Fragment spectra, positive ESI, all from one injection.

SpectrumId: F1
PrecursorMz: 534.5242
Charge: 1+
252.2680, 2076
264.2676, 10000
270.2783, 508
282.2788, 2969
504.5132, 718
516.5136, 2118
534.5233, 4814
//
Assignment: Ion formula C35H68NO2+; adduct and structure open. Likely class: Sphingolipids. Observed at 7.1 min.
Assigned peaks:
  252.2680: C17H34N+
  264.2676: C18H34N+
  270.2783: C17H36NO+
  282.2788: C18H36NO+
  504.5132: C34H66NO+ (CH2O lost)
  516.5136: C35H66NO+ (H2O lost)
  534.5233: precursor

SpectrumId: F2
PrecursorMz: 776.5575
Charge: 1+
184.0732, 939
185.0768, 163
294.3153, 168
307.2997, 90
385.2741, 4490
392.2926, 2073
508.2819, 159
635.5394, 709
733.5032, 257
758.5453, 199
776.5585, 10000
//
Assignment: Ion formula C45H79NO7P+; adduct and structure open. Likely class: Glycerophospholipids. Observed at 7.3 min.
Assigned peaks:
  184.0732: C5H15NO4P+
  385.2741: C25H37O3+
  635.5394: C43H71O3+
  758.5453: C45H77NO6P+ (H2O lost)
  776.5585: precursor

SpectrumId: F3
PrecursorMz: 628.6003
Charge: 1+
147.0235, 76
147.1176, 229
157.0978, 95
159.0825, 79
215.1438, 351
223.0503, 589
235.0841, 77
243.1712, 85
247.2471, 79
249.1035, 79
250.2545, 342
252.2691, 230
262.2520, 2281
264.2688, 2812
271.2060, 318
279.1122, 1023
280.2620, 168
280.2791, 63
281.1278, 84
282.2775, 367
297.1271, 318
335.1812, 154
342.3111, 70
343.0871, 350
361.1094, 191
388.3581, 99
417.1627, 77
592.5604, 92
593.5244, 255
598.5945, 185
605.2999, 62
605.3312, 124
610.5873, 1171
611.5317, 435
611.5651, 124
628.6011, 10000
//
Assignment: Cer 42:3;O2, C42H79NO3, [M+H-H2O]+; ceramide by its class-specific fragments. Observed at 7.3 min.
Assigned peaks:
  147.1176: C11H15+
  215.1438: C15H19O+
  252.2691: C17H34N+
  262.2520: C18H32N+
  264.2688: C18H34N+
  271.2060: C19H27O+
  280.2620: C18H34NO+
  282.2775: C18H36NO+
  598.5945: C41H76NO+ (CH2O lost)
  628.6011: precursor

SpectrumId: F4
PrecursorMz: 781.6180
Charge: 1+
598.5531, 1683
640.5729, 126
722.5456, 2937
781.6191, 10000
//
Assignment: Ion C43H87N2NaO6P+, likely [M+Na]+ of C43H87N2O6P; structure open. Likely class: Sphingolipids. Observed at 7.3 min.
Assigned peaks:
  640.5729: C37H80NNaO3P+
  722.5456: C40H78NNaO6P+ (C3H9N lost)
  781.6191: precursor

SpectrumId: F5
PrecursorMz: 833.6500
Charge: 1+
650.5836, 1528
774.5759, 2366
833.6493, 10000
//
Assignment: [M+Na]+ of SM 42:3;O2, C47H91N2O6P. Observed at 7.4 min.
Assigned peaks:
  774.5759: C44H82NNaO6P+ (C3H9N lost)
  833.6493: precursor

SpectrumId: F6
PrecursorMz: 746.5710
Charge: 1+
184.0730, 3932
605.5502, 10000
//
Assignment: Ion formula C41H81NO8P+; adduct and structure open. Likely class: Glycerophospholipids. Observed at 7.5 min.
Assigned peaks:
  184.0730: C5H15NO4P+
  605.5502: C39H73O4+

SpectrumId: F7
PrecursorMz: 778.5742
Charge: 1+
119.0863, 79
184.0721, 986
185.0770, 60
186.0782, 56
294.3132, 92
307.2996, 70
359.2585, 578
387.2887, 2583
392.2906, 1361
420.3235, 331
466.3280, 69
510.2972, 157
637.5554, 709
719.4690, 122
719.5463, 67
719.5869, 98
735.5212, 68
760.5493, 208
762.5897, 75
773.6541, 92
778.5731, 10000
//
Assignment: Ion formula C45H81NO7P+; adduct and structure open. Likely class: Glycerophospholipids. Observed at 7.6 min.
Assigned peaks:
  184.0721: C5H15NO4P+
  359.2585: C23H35O3+
  387.2887: C25H39O3+
  392.2906: C20H43NO4P+
  510.2972: C27H45NO6P+
  637.5554: C43H73O3+
  778.5731: precursor

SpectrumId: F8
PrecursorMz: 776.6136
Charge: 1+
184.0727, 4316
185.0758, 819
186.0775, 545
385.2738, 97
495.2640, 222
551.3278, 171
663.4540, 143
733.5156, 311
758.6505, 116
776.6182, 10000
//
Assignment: PC 35:0, C43H86NO8P, [M+H]+; phosphatidylcholine by its class-specific fragments. Observed at 7.6 min.
Assigned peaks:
  184.0727: C5H15NO4P+
  776.6182: precursor

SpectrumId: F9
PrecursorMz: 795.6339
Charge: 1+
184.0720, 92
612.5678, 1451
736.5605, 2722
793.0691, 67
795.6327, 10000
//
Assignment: Ion C44H89N2NaO6P+, likely [M+Na]+ of C44H89N2O6P; structure open. Likely class: Sphingolipids. Observed at 7.6 min.
Assigned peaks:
  736.5605: C41H80NNaO6P+ (C3H9N lost)
  795.6327: precursor

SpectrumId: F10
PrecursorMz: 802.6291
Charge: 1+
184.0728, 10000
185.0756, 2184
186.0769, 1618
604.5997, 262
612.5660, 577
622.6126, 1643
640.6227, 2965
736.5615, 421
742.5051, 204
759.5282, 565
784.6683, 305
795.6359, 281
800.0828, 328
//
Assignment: Lipid: PC 37:1 (C45H88NO8P, [M+H]+). Only the total of carbons and double bonds is known. Observed at 7.7 min.
Assigned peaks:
  184.0728: C5H15NO4P+
  622.6126: C40H80NO3+
  640.6227: C40H82NO4+
  736.5615: C43H79NO6P+ (C2H10O2 lost)

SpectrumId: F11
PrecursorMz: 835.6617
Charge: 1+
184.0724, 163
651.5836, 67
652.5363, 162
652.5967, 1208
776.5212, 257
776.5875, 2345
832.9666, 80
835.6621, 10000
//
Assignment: [M+Na]+ of SM 42:2;O2, C47H93N2O6P. Observed at 7.7 min.
Assigned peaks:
  652.5363: C37H76NNaO4P+
  776.5875: C44H84NNaO6P+ (C3H9N lost)
  835.6621: precursor

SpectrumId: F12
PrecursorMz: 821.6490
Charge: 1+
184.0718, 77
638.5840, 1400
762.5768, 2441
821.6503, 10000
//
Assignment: Ion C46H91N2NaO6P+, likely [M+Na]+ of C46H91N2O6P; structure open. Likely class: Sphingolipids. Observed at 7.7 min.
Assigned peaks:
  762.5768: C43H82NNaO6P+ (C3H9N lost)
  821.6503: precursor

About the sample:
Organism: Homo sapiens
Preparation in this study: Serum lipid extraction.
Method: LC-QTOF positive mode
Material: serum
Clinical group: benign multiple sclerosis
Data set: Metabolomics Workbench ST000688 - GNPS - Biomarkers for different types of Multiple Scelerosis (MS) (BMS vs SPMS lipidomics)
